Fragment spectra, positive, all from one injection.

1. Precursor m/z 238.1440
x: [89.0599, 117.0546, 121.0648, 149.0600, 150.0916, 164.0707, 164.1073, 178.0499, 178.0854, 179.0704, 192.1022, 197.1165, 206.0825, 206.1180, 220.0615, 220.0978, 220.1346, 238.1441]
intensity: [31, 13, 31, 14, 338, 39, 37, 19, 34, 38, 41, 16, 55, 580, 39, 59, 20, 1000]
Ion formula C13H20NO3+; adduct and structure open. RT = 240 s.
Peak assignments: 121.0648 C8H9O+ | 150.0916 C9H12NO+ | 164.0707 C9H10NO2+ | 164.1073 C10H14NO+ | 179.0704 C10H11O3+ | 192.1022 C11H14NO2+ | 206.1180 C12H16NO2+ | 238.1441 precursor

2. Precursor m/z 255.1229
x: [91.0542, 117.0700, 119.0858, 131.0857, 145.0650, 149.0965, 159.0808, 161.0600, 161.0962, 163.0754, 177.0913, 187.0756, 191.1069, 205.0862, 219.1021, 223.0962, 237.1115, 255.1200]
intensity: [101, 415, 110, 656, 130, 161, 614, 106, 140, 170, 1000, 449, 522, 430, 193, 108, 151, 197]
Ion formula C13H19O5+; adduct and structure open. RT = 233 s.
Peak assignments: 91.0542 C7H7+ | 117.0700 C9H9+ | 119.0858 C9H11+ | 131.0857 C10H11+ | 145.0650 C10H9O+ | 149.0965 C10H13O+ | 159.0808 C11H11O+ | 161.0600 C10H9O2+ | 161.0962 C11H13O+ | 163.0754 C10H11O2+ | 177.0913 C11H13O2+ | 187.0756 C12H11O2+ | 191.1069 C12H15O2+ | 205.0862 C12H13O3+ | 219.1021 C13H15O3+ | 223.0962 C12H15O4+ | 237.1115 C13H17O4+ | 255.1200 precursor

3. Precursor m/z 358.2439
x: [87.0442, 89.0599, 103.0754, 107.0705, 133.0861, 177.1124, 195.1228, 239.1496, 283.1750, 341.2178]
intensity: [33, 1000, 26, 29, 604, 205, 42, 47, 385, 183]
C15H36NO8+; most likely C15H32O8 as [M+NH4]+. No structure assigned. Class: Organooxygen compounds. RT = 218 s.
Ranked candidates for C15H32O8 [M+NH4]+: 0.30 COCCOCCOCCOCCOCCOCCOCCO | 0.19 OCCCOCCOCCOCCOCCOCCOCCO | 0.17 CC(O)COCCOCCOCCOCCOCCOCCO | 0.03 CC(CO)OCCOCCOCCOCCOCCOCCO (in silico) | 0.31 not listed
Peak assignments: 89.0599 C4H9O2+ | 133.0861 C6H13O3+ | 177.1124 C8H17O4+ | 195.1228 C8H19O5+ | 239.1496 C10H23O6+ | 283.1750 C12H27O7+ | 341.2178 C15H33O8+

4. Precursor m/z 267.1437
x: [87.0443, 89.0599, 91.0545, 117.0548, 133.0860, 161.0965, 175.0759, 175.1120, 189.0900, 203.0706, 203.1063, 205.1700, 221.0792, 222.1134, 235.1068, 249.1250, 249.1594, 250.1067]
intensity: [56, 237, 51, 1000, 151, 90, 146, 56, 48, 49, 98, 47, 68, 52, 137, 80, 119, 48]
C11H23O7+; most likely C11H22O7 as [M+H]+. No structure assigned. Class: Carboxylic acids and derivatives. RT = 199 s.
Peak assignments: 87.0443 C4H7O2+ | 89.0599 C4H9O2+ | 91.0545 C7H7+ | 117.0548 C5H9O3+ | 133.0860 C6H13O3+

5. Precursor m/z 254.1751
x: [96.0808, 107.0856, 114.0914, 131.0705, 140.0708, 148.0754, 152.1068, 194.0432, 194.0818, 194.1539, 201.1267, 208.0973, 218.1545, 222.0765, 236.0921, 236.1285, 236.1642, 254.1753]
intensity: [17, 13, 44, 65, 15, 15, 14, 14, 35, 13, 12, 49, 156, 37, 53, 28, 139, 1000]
Ion formula C14H24NO3+; adduct and structure open. RT = 213 s.
Peak assignments: 96.0808 C6H10N+ | 107.0856 C8H11+ | 114.0914 C6H12NO+ | 131.0705 C6H11O3+ | 140.0708 C7H10NO2+ | 152.1068 C9H14NO+ | 194.1539 C12H20NO+ | 201.1267 C14H17O+ | 218.1545 C14H20NO+ | 236.1642 C14H22NO2+ | 254.1753 precursor

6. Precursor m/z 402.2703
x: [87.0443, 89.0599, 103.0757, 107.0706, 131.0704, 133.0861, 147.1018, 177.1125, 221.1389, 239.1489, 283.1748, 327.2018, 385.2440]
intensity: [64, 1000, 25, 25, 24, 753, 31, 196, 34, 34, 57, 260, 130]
C17H40NO9+; most likely C17H36O9 as [M+NH4]+. No structure assigned. Class: Organooxygen compounds. RT = 237 s.
Ranked candidates for C17H36O9 [M+NH4]+: 0.23 COCCOCCOCCOCCOCCOCCOCCOCCO | 0.06 OCCOCCOCCOCCCOCCOCCOCCOCCO (in silico) | 0.03 OCCOCCOCCCOCCOCCOCCOCCOCCO (in silico) | 0.68 not listed
Peak assignments: 87.0443 C4H7O2+ | 89.0599 C4H9O2+ | 133.0861 C6H13O3+ | 177.1125 C8H17O4+ | 283.1748 C12H27O7+ | 327.2018 C14H31O8+ | 385.2440 C17H37O9+

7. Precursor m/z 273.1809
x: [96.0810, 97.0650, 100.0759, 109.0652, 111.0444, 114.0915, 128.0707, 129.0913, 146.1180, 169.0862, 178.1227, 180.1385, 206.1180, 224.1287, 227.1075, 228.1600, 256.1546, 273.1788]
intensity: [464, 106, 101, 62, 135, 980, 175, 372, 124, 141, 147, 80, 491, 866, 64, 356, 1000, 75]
C13H25N2O4+; most likely C13H24N2O4 as [M+H]+. No structure assigned. RT = 248 s.
Ranked candidates for C13H24N2O4 [M+H]+: 0.19 COC(=O)CCCCCNC(=O)CCCCC(N)=O (in silico) | 0.81 not listed
Peak assignments: 96.0810 C6H10N+ | 97.0650 C6H9O+ | 100.0759 C5H10NO+ | 109.0652 C7H9O+ | 111.0444 C6H7O2+ | 114.0915 C6H12NO+ | 128.0707 C6H10NO2+ | 129.0913 C7H13O2+ | 146.1180 C7H16NO2+ | 169.0862 C9H13O3+ | 178.1227 C11H16NO+ | 180.1385 C11H18NO+ | 206.1180 C12H16NO2+ | 224.1287 C12H18NO3+ | 228.1600 C12H22NO3+ | 256.1546 C13H22NO4+ | 273.1788 precursor

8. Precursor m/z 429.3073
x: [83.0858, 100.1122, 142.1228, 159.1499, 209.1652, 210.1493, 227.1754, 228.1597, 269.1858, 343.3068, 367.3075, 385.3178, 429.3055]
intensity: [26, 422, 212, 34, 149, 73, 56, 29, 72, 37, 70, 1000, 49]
C21H41N4O5+; most likely C21H40N4O5 as [M+H]+. No structure assigned. Class: Fatty Acyls. RT = 199 s.
Peak assignments: 100.1122 C6H14N+ | 142.1228 C8H16NO+ | 209.1652 C12H21N2O+ | 210.1493 C12H20NO2+ | 227.1754 C12H23N2O2+ | 269.1858 C14H25N2O3+ | 367.3075 C20H39N4O2+ | 385.3178 C20H41N4O3+ | 429.3055 precursor

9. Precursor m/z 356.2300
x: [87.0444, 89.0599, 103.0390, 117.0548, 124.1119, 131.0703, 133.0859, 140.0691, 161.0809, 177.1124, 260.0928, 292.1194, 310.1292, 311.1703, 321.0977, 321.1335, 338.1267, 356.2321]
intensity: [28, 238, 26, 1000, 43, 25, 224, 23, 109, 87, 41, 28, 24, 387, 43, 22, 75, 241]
C15H34NO8+; most likely C15H30O8 as [M+NH4]+. No structure assigned. RT = 222 s.
Ranked candidates for C15H30O8 [M+NH4]+: 0.30 CCOCCOCCOCCOCCOCCOCC(=O)OC | 0.04 CCOC(=O)CCOCCOCCOCCOCCOCCO | 0.66 not listed
Peak assignments: 89.0599 C4H9O2+ | 117.0548 C5H9O3+ | 133.0859 C6H13O3+ | 161.0809 C7H13O4+ | 177.1124 C8H17O4+ | 311.1703 C13H27O8+ | 356.2321 precursor

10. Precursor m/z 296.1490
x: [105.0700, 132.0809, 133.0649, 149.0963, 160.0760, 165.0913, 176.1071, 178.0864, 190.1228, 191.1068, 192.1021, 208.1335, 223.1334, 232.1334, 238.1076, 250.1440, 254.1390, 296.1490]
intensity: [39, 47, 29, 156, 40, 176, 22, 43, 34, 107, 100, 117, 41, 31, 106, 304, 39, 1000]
C15H22NO5+; most likely C15H21NO5 as [M+H]+. No structure assigned. RT = 190 s.
Peak assignments: 105.0700 C8H9+ | 132.0809 C9H10N+ | 133.0649 C9H9O+ | 149.0963 C10H13O+ | 160.0760 C10H10NO+ | 165.0913 C10H13O2+ | 176.1071 C11H14NO+ | 178.0864 C10H12NO2+ | 190.1228 C12H16NO+ | 191.1068 C12H15O2+ | 192.1021 C11H14NO2+ | 208.1335 C12H18NO2+ | 223.1334 C13H19O3+ | 232.1334 C14H18NO2+ | 238.1076 C12H16NO4+ | 250.1440 C14H20NO3+ | 254.1390 C13H20NO4+ | 296.1490 precursor

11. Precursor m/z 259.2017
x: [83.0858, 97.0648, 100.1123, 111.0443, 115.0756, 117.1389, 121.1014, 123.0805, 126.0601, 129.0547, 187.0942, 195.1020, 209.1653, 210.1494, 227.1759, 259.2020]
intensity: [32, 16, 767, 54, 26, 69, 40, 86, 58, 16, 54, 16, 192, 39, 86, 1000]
C13H27N2O3+; most likely C13H26N2O3 as [M+H]+. No structure assigned. RT = 185 s.
Ranked candidates for C13H26N2O3 [M+H]+: 0.45 methyl 6-(6-aminohexylamino)-6-oxohexanoate, COC(=O)CCCCC(=O)NCCCCCCN | 0.18 7-(6-aminohexylamino)-7-oxoheptanoic acid, NCCCCCCNC(=O)CCCCCC(=O)O | 0.37 not listed
Peak assignments: 83.0858 C6H11+ | 100.1123 C6H14N+ | 111.0443 C6H7O2+ | 117.1389 C6H17N2+ | 121.1014 C9H13+ | 123.0805 C8H11O+ | 209.1653 C12H21N2O+ | 210.1494 C12H20NO2+ | 227.1759 C12H23N2O2+ | 259.2020 precursor

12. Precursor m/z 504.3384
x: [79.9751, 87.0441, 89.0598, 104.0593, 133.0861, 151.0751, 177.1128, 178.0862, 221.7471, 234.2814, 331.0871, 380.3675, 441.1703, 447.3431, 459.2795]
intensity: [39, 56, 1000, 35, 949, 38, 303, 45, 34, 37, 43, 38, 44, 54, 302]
C22H50NO11+; most likely C22H46O11 as [M+NH4]+. No structure assigned. Class: Organooxygen compounds. RT = 243 s.
Ranked candidates for C22H46O11 [M+NH4]+: 0.55 CCOCCOCCOCCOCCOCCOCCOCCOCCOCCOCCO | 0.03 OCCOCCOCCOCCOCCCCOCCOCCOCCOCCOCCO | 0.42 not listed
Peak assignments: 87.0441 C4H7O2+ | 89.0598 C4H9O2+ | 133.0861 C6H13O3+ | 177.1128 C8H17O4+ | 178.0862 C10H12NO2+ | 459.2795 C20H43O11+

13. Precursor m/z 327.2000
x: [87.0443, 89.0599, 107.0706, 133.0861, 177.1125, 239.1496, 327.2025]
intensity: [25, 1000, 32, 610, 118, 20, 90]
Best structure, with high confidence: heptaethylene glycol, OCCOCCOCCOCCOCCOCCOCCO (C14H30O8, [M+H]+). Class: Organooxygen compounds. RT = 191 s.
Ranked candidates for C14H30O8 [M+H]+: 0.98 heptaethylene glycol, OCCOCCOCCOCCOCCOCCOCCO | 0.02 not listed
Peak assignments: 89.0599 C4H9O2+ | 133.0861 C6H13O3+ | 177.1125 C8H17O4+ | 327.2025 precursor

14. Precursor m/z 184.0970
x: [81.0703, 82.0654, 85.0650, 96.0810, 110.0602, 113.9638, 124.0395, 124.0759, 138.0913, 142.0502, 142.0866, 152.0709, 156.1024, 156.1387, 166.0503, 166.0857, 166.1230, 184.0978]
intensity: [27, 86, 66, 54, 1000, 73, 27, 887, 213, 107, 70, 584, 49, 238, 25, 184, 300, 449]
C9H14NO3+; most likely C9H13NO3 as [M+H]+. No structure assigned. RT = 240 s.
Peak assignments: 82.0654 C5H8N+ | 85.0650 C5H9O+ | 96.0810 C6H10N+ | 110.0602 C6H8NO+ | 124.0759 C7H10NO+ | 138.0913 C8H12NO+ | 142.0502 C6H8NO3+ | 142.0866 C7H12NO2+ | 152.0709 C8H10NO2+ | 156.1024 C8H14NO2+ | 166.0857 C9H12NO2+ | 184.0978 precursor

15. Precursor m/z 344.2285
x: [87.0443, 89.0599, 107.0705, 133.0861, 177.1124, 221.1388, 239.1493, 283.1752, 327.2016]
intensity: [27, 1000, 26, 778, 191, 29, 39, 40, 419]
Best structure, with high confidence: heptaethylene glycol, OCCOCCOCCOCCOCCOCCOCCO (C14H30O8, [M+NH4]+). Class: Organooxygen compounds. RT = 193 s.
Ranked candidates for C14H30O8 [M+NH4]+: 0.96 heptaethylene glycol, OCCOCCOCCOCCOCCOCCOCCO | 0.04 not listed
Peak assignments: 89.0599 C4H9O2+ | 133.0861 C6H13O3+ | 177.1124 C8H17O4+ | 283.1752 C12H27O7+ | 327.2016 C14H31O8+

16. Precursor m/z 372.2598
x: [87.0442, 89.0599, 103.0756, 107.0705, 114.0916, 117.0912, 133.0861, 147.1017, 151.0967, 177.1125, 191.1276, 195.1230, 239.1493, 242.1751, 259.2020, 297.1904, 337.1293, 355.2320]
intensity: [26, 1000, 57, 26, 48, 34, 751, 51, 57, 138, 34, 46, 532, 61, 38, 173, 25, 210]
C16H38NO8+; most likely C16H34O8 as [M+NH4]+. No structure assigned. Class: Organooxygen compounds. RT = 249 s.
Ranked candidates for C16H34O8 [M+NH4]+: 0.10 CC(CO)OCC(C)OCCOCCOCCOCCOCCO (in silico) | 0.06 CC(O)COC(C)COCCOCCOCCOCCOCCO (in silico) | 0.84 not listed
Peak assignments: 89.0599 C4H9O2+ | 103.0756 C5H11O2+ | 133.0861 C6H13O3+ | 147.1017 C7H15O3+ | 151.0967 C6H15O4+ | 177.1125 C8H17O4+ | 195.1230 C8H19O5+ | 239.1493 C10H23O6+ | 242.1751 C13H24NO3+ | 297.1904 C13H29O7+ | 355.2320 C16H35O8+

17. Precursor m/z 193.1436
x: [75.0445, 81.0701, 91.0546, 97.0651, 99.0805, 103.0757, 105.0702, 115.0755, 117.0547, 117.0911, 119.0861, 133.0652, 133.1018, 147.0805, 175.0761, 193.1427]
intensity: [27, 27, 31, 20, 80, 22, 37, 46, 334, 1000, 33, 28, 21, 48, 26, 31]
Ion formula C9H21O4+; adduct and structure open. RT = 198 s.
Peak assignments: 99.0805 C6H11O+ | 115.0755 C6H11O2+ | 117.0911 C6H13O2+ | 193.1427 precursor

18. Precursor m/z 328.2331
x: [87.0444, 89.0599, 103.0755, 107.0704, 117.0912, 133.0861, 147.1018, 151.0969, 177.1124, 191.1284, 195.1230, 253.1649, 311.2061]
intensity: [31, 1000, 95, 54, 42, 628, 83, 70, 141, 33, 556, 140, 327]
C14H34NO7+; most likely C14H30O7 as [M+NH4]+. No structure assigned. Class: Organooxygen compounds. RT = 235 s.
Ranked candidates for C14H30O7 [M+NH4]+: 0.10 OCCCOCCOCCOCCOCCOCCCO | 0.05 OCCCOCCCOCCOCCOCCOCCO (in silico) | 0.04 CC(O)COC(C)COCCOCCOCCOCCO (in silico) | 0.81 not listed
Peak assignments: 89.0599 C4H9O2+ | 103.0755 C5H11O2+ | 107.0704 C4H11O3+ | 117.0912 C6H13O2+ | 133.0861 C6H13O3+ | 147.1018 C7H15O3+ | 151.0969 C6H15O4+ | 177.1124 C8H17O4+ | 195.1230 C8H19O5+ | 253.1649 C11H25O6+ | 311.2061 C14H31O7+

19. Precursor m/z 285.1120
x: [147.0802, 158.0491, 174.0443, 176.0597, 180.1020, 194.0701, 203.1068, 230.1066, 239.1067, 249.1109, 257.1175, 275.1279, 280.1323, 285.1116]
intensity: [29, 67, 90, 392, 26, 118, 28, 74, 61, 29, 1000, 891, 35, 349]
Unassigned. RT = 226 s

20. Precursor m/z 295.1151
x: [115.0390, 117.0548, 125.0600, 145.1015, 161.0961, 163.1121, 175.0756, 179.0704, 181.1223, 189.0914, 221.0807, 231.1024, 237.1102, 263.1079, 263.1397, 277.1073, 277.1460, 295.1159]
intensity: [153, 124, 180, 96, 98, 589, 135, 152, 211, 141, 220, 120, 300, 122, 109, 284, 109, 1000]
Ion formula C13H20NaO6+; adduct and structure open. Another ion of the same compound would help confirm this. RT = 236 s.
Peak assignments: 115.0390 C5H7O3+ | 117.0548 C5H9O3+ | 125.0600 C7H9O2+ | 145.1015 C11H13+ | 161.0961 C11H13O+ | 163.1121 C11H15O+ | 175.0756 C11H11O2+ | 179.0704 C10H11O3+ | 181.1223 C11H17O2+ | 189.0914 C12H13O2+ | 221.0807 C12H13O4+ | 237.1102 C11H18NaO4+ | 295.1159 precursor

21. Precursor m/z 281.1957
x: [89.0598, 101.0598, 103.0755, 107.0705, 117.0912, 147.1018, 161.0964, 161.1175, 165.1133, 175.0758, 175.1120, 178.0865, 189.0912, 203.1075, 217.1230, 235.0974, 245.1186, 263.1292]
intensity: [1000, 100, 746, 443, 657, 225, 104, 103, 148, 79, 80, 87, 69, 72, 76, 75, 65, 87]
C13H29O6+; most likely C13H28O6 as [M+H]+. No structure assigned. Class: Organooxygen compounds. RT = 251 s.
Peak assignments: 89.0598 C4H9O2+ | 101.0598 C5H9O2+ | 103.0755 C5H11O2+ | 107.0705 C4H11O3+ | 117.0912 C6H13O2+ | 147.1018 C7H15O3+ | 161.1175 C8H17O3+ | 165.1133 C7H17O4+

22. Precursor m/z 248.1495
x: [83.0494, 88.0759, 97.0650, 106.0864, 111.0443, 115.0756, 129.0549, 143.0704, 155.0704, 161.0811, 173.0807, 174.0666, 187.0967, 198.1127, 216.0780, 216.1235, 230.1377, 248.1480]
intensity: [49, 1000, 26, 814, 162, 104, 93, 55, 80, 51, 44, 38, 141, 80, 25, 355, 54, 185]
C11H22NO5+; most likely C11H21NO5 as [M+H]+. No structure assigned. RT = 178 s.
Ranked candidates for C11H21NO5 [M+H]+: 0.08 7-[bis(2-hydroxyethyl)amino]-7-oxoheptanoic acid, O=C(O)CCCCCC(=O)N(CCO)CCO | 0.06 O=C(O)CCCCCC(=O)OCCNCCO (in silico) | 0.86 not listed
Peak assignments: 83.0494 C5H7O+ | 88.0759 C4H10NO+ | 106.0864 C4H12NO2+ | 111.0443 C6H7O2+ | 115.0756 C6H11O2+ | 129.0549 C6H9O3+ | 143.0704 C7H11O3+ | 155.0704 C8H11O3+ | 161.0811 C7H13O4+ | 173.0807 C8H13O4+ | 187.0967 C9H15O4+ | 198.1127 C10H16NO3+ | 216.1235 C10H18NO4+ | 248.1480 precursor

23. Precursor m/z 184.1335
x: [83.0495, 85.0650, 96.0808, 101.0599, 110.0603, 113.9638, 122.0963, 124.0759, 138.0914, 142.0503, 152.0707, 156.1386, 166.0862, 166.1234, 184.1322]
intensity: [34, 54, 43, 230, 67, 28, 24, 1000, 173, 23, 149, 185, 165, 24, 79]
Ion formula C10H18NO2+; adduct and structure open. RT = 235 s.
Peak assignments: 85.0650 C5H9O+ | 96.0808 C6H10N+ | 101.0599 C5H9O2+ | 110.0603 C6H8NO+ | 124.0759 C7H10NO+ | 138.0914 C8H12NO+ | 156.1386 C9H18NO+ | 184.1322 precursor

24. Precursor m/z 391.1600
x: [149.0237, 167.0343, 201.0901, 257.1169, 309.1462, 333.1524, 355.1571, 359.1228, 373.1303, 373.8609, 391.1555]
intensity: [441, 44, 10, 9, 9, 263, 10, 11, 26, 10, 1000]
Unassigned. RT = 250 s

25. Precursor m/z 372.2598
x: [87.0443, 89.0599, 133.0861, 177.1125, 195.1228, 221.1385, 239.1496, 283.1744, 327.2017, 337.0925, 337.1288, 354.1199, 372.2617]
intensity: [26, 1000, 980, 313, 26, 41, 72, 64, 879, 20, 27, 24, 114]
C16H38NO8+; most likely C16H34O8 as [M+NH4]+. No structure assigned. Class: Organooxygen compounds. RT = 191 s.
Ranked candidates for C16H34O8 [M+NH4]+: 0.20 CCOCCOCCOCCOCCOCCOCCOCCO | 0.80 not listed
Peak assignments: 89.0599 C4H9O2+ | 133.0861 C6H13O3+ | 177.1125 C8H17O4+ | 239.1496 C10H23O6+ | 283.1744 C12H27O7+ | 327.2017 C14H31O8+ | 372.2617 precursor

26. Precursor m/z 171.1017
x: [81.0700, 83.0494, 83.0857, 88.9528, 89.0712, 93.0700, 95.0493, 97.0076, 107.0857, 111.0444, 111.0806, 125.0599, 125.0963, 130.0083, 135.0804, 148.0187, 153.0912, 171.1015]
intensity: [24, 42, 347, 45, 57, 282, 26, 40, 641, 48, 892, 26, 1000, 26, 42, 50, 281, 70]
C9H15O3+; most likely C9H14O3 as [M+H]+. No structure assigned. RT = 251 s.
Peak assignments: 83.0494 C5H7O+ | 83.0857 C6H11+ | 93.0700 C7H9+ | 107.0857 C8H11+ | 111.0444 C6H7O2+ | 111.0806 C7H11O+ | 125.0963 C8H13O+ | 135.0804 C9H11O+ | 153.0912 C9H13O2+ | 171.1015 precursor

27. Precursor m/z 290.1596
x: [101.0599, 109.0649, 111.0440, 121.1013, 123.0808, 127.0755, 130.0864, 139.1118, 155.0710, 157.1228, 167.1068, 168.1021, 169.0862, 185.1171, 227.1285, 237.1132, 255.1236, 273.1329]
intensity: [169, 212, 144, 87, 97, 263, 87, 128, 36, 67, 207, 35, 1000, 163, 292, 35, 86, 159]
Ion formula C13H24NO6+; adduct and structure open. RT = 234 s.
Peak assignments: 101.0599 C5H9O2+ | 109.0649 C7H9O+ | 111.0440 C6H7O2+ | 121.1013 C9H13+ | 123.0808 C8H11O+ | 127.0755 C7H11O2+ | 139.1118 C9H15O+ | 157.1228 C9H17O2+ | 167.1068 C10H15O2+ | 169.0862 C9H13O3+ | 185.1171 C10H17O3+ | 227.1285 C12H19O4+ | 255.1236 C13H19O5+ | 273.1329 C13H21O6+

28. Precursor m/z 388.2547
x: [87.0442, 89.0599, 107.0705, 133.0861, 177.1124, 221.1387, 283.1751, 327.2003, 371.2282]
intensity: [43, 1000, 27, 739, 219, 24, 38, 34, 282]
Best structure, with high confidence: Octaethylene glycol, OCCOCCOCCOCCOCCOCCOCCOCCO (C16H34O9, [M+NH4]+). Class: Organooxygen compounds. RT = 212 s.
Ranked candidates for C16H34O9 [M+NH4]+: 0.91 Octaethylene glycol, OCCOCCOCCOCCOCCOCCOCCOCCO | 0.09 not listed
Peak assignments: 87.0442 C4H7O2+ | 89.0599 C4H9O2+ | 133.0861 C6H13O3+ | 177.1124 C8H17O4+ | 371.2282 C16H35O9+

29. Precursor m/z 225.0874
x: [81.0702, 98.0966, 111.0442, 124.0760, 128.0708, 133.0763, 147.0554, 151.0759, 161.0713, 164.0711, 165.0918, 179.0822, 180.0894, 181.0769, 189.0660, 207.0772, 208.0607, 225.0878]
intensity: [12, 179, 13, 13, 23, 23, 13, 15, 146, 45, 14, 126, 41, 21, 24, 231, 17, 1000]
Ion formula C10H13N2O4+; adduct and structure open. RT = 182 s.
Ranked candidates for C10H12N2O4 [M+H]+: 0.20 3-[5-(2-carboxyethyl)pyrazin-2-yl]propanoic acid, O=C(O)CCc1cnc(CCC(=O)O)cn1 | 0.80 not listed
Peak assignments: 81.0702 C6H9+ | 111.0442 C6H7O2+ | 124.0760 C7H10NO+ | 128.0708 C6H10NO2+ | 133.0763 C8H9N2+ | 147.0554 C8H7N2O+ | 151.0759 C9H11O2+ | 161.0713 C9H9N2O+ | 164.0711 C9H10NO2+ | 179.0822 C9H11N2O2+ | 180.0894 C9H12N2O2+• | 189.0660 C10H9N2O2+ | 207.0772 C10H11N2O3+ | 208.0607 C10H10NO4+ | 225.0878 precursor

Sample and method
Species: Pseudo-nitzschia delicatissima
Acquired on: Q-Exactive
Extract: filtered (DOM)
Material: culture dissolved organic matter
Project: Pseudonitzschia Metabolomes
